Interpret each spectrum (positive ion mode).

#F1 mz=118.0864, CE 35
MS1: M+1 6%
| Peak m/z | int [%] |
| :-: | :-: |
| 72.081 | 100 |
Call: The ion is C5H12NO2+. Confidence 0.98. Retention 435 s.
Fragment ions: 72.081 = C4H10N+

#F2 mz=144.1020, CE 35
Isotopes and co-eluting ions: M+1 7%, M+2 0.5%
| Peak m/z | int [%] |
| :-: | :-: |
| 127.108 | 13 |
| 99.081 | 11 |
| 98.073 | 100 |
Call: The ion is C7H14NO2+. Confidence 0.93. Retention 434 s.
Fragment ions: 99.081 = C6H11O+

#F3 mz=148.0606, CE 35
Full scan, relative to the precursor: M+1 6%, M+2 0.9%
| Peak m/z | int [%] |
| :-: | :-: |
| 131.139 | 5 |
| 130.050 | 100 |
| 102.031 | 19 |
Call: The ion is C5H10NO4+. Confidence 1.00. Retention 360 s.
Chance of each structure for C5H9NO4 [M+H]+: glutamic acid, NC(CCC(=O)O)C(=O)O 0.26; other 0.74
Fragment ions: 130.050 = C5H8NO3+

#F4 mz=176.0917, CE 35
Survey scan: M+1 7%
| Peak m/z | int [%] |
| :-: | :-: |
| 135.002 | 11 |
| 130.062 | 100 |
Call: The ion is C7H14NO4+. Confidence 0.95. Retention 723 s.
Chance of each structure for C7H13NO4 [M+H]+: 2-aminoheptanedioic acid, NC(CCCCC(=O)O)C(=O)O 0.24; Calistegin B2, OC1C2CCC(O)(N2)C(O)C1O 0.04; other 0.72

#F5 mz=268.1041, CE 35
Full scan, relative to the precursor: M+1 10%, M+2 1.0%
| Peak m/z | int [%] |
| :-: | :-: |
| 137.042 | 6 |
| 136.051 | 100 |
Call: The ion is C10H14N5O4+. Confidence 0.91. Retention 745 s.
Chance of each structure for C10H13N5O4 [M+H]+: Adenosine, Nc1ncnc2c1ncn2C1OC(CO)C(O)C1O 0.20; other 0.80
Fragment ions: 136.051 = C6H6N3O+

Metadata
Listed for the study as a whole: Jatropha curcas, blank sample
Instrument: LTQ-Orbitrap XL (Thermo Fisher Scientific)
Sample: tissue: fruit; isolate: KDRI2022_SE15_JC0004; dev stage: stage 4; organism: Jatropha curcas
Project: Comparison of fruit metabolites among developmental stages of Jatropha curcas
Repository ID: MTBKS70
